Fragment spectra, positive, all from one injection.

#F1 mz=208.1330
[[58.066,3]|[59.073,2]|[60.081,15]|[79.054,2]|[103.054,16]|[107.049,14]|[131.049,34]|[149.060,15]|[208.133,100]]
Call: Ion formula C12H18NO2+; adduct and structure open. (p = 1.00). It comes off at 0.6 min.
Peak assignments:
58.066: C3H8N+ (loss of C9H10O2)
60.081: C3H10N+ (loss of C9H8O2)
79.054: C6H7+ (loss of C6H11NO2)
103.054: C8H7+ (loss of C4H11NO2)
107.049: C7H7O+ (loss of C5H11NO)
131.049: C9H7O+ (loss of C3H11NO)
149.060: C9H9O2+ (loss of C3H9N)
208.133: precursor

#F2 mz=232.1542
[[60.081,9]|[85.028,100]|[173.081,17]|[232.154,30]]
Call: C11H22NO4, seen as [M]+: CAR 4:0. Branching and the place of the chain on the backbone are not determined. It comes off at 0.6 min.
Peak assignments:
60.081: C3H10N+ (loss of C8H12O4)
85.028: C4H5O2+ (loss of C7H17NO2)
173.081: C8H13O4+ (loss of C3H9N)
232.154: precursor

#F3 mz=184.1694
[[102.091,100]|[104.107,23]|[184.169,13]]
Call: Ion formula C11H22NO+; adduct and structure open. (p = 0.98). It comes off at 0.6 min.
Peak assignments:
102.091: C5H12NO+ (loss of C6H10)
104.107: C5H14NO+ (loss of C6H8)
184.169: precursor

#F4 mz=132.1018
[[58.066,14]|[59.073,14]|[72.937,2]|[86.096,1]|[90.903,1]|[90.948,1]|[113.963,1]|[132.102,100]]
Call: Ion formula C6H14NO2+; adduct and structure open. (p = 1.00). It comes off at 0.6 min.
Structure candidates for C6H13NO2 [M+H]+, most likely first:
Alanine betaine, CC(C(=O)[O-])[N+](C)(C)C 0.27
none of these 0.73
Peak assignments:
58.066: C3H8N+ (loss of C3H6O2)
86.096: C5H12N+ (loss of CH2O2)
132.102: precursor

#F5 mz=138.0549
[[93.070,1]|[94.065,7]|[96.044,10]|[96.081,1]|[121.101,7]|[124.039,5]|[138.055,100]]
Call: Ion formula C7H8NO2+; adduct and structure open. (p = 1.00). It comes off at 0.7 min.
Peak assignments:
94.065: C6H8N+ (loss of CO2)
96.044: C5H6NO+ (loss of C2H2O)
124.039: C6H6NO2+ (loss of CH2)
138.055: precursor

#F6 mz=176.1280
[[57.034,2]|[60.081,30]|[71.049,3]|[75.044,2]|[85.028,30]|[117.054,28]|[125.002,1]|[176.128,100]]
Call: Ion formula C8H18NO3+; adduct and structure open. (p = 1.00). It comes off at 0.7 min.
Structure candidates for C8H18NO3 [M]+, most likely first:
(3-carboxy-2-methoxypropyl)-trimethylazanium, COC(CC(=O)O)C[N+](C)(C)C 0.11
[(2R)-2-hydroxy-4-methoxy-4-oxobutyl]-trimethylazanium, COC(=O)CC(O)C[N+](C)(C)C 0.04
none of these 0.85
Peak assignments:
57.034: C3H5O+ (loss of C5H13NO2)
60.081: C3H10N+ (loss of C5H8O3)
71.049: C4H7O+ (loss of C4H11NO2)
75.044: C3H7O2+ (loss of C5H11NO)
85.028: C4H5O2+ (loss of C4H13NO)
117.054: C5H9O3+ (loss of C3H9N)
176.128: precursor

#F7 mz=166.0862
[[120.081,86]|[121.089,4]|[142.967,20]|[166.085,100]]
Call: Ion formula C9H12NO2+; adduct and structure open. (p = 1.00). It comes off at 0.7 min.
Structure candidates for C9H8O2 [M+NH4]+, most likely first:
Cinnamic acid, O=C(O)C=Cc1ccccc1 0.30
none of these 0.70
Peak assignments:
120.081: C8H10N+ (loss of CH2O2)
166.085: precursor

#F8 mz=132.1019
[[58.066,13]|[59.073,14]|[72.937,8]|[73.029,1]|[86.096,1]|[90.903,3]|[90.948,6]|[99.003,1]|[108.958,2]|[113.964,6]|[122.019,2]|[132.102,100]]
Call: Ion formula C6H14NO2+; adduct and structure open. (p = 1.00). It comes off at 1.0 min.
Structure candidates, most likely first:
Alanine betaine, CC(C(=O)[O-])[N+](C)(C)C as [M+H]+ 0.37
Beta-alanine betaine, C[N+](C)(C)CCC(=O)[O-] as [M+H]+ 0.05
(3-hydroxy-2-oxopropyl)-trimethylazanium, C[N+](C)(C)CC(=O)CO as [M]+ 0.05
(1-hydroxy-2-oxopropyl)-trimethylazanium, CC(=O)C(O)[N+](C)(C)C as [M]+ 0.04
none of these 0.49
Peak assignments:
58.066: C3H8N+ (loss of C3H6O2)
73.029: C3H5O2+ (loss of C3H9N)
86.096: C5H12N+ (loss of CH2O2)
132.102: precursor

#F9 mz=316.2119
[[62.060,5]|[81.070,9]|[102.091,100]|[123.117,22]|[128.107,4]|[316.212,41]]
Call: C16H30NO5+; most likely C16H29NO5 as [M+H]+. No structure assigned. (p = 0.90). It comes off at 2.0 min.
Structure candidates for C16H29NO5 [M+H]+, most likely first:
COC(=O)CCC(=O)OCCN1C(C)(C)CC(O)CC1(C)C 0.11
CC1(C)CC(OC(=O)CCCC(=O)O)CC(C)(C)N1CCO (in silico) 0.03
COC(=O)CCC(=O)OC1CC(C)(C)N(CCO)C(C)(C)C1 (in silico) 0.03
none of these 0.83
Peak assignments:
62.060: C2H8NO+
81.070: C6H9+
102.091: C5H12NO+
123.117: C9H15+ (loss of C7H15NO5)
128.107: C7H14NO+ (loss of C9H16O4)
316.212: precursor

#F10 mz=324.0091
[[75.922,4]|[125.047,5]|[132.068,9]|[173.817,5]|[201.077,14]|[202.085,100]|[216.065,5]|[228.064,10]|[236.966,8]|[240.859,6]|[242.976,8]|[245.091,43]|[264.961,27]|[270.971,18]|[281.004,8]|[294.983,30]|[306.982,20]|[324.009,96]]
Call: C11H11BrN5O2+; most likely C11H10BrN5O2 as [M+H]+. No structure assigned. (p = 0.99). It comes off at 2.1 min.
Structure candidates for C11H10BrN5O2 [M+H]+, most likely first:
10Z-Hymenialdisine, NC1=NC(=O)C(=C2CCNC(=O)c3[nH]c(Br)cc32)N1 0.30
Nc1nc(O)c(C2=CCNC(=O)c3[nH]cc(Br)c32)[nH]1 0.19
none of these 0.51
Peak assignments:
125.047: C4H5N4O+ (loss of C7H6BrNO)
201.077: C10H9N4O+ (loss of CH2BrNO)
202.085: C10H10N4O+•
228.064: C11H8N4O2+•
236.966: C9H6BrN2O+ (loss of C2H5N3O)
242.976: C8H8BrN2O2+ (loss of C3H3N3)
245.091: C11H11N5O2+•
264.961: C10H6BrN2O2+ (loss of CH5N3)
281.004: C10H10BrN4O+ (loss of HNCO)
294.983: C10H8BrN4O2+ (loss of CH3N)
306.982: C11H8BrN4O2+ (loss of NH3)
324.009: precursor

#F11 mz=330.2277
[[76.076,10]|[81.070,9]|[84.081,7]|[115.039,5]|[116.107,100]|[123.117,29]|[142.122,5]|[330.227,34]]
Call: C17H32NO5+; most likely C17H31NO5 as [M+H]+. No structure assigned. (p = 0.97). It comes off at 2.6 min.
Structure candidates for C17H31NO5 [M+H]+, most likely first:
COCCN1C(C)(C)CC(OC(=O)CCCC(=O)O)CC1(C)C (in silico) 0.09
COCCN1C(C)(C)CC(OC(=O)CCC(=O)OC)CC1(C)C (in silico) 0.06
none of these 0.85
Peak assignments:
76.076: C3H10NO+
81.070: C6H9+
84.081: C5H10N+
115.039: C5H7O3+
116.107: C6H14NO+
123.117: C9H15+
142.122: C8H16NO+ (loss of C9H16O4)
330.227: precursor

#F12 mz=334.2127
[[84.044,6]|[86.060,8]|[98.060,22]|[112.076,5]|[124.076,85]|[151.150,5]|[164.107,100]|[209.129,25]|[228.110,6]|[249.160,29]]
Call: C18H28N3O3+; most likely C18H27N3O3 as [M+H]+. No structure assigned. (p = 0.92). It comes off at 2.6 min.
Structure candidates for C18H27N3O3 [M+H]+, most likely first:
O=C1CCCN1C=CCC(CCN1CCCC1=O)N1CCCC1=O (in silico) 0.07
O=C1CCCN1C1CC(N2CCCC2=O)CC(N2CCCC2=O)C1 (in silico) 0.03
none of these 0.90
Peak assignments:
84.044: C4H6NO+
86.060: C4H8NO+
98.060: C5H8NO+
112.076: C6H10NO+
124.076: C7H10NO+
164.107: C10H14NO+ (loss of C8H14N2O2)
209.129: C11H17N2O2+ (loss of C7H11NO)
249.160: C14H21N2O2+ (loss of C4H7NO)

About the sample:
Source given for the study: environmental samples
Acquired on: Q Exactive
Study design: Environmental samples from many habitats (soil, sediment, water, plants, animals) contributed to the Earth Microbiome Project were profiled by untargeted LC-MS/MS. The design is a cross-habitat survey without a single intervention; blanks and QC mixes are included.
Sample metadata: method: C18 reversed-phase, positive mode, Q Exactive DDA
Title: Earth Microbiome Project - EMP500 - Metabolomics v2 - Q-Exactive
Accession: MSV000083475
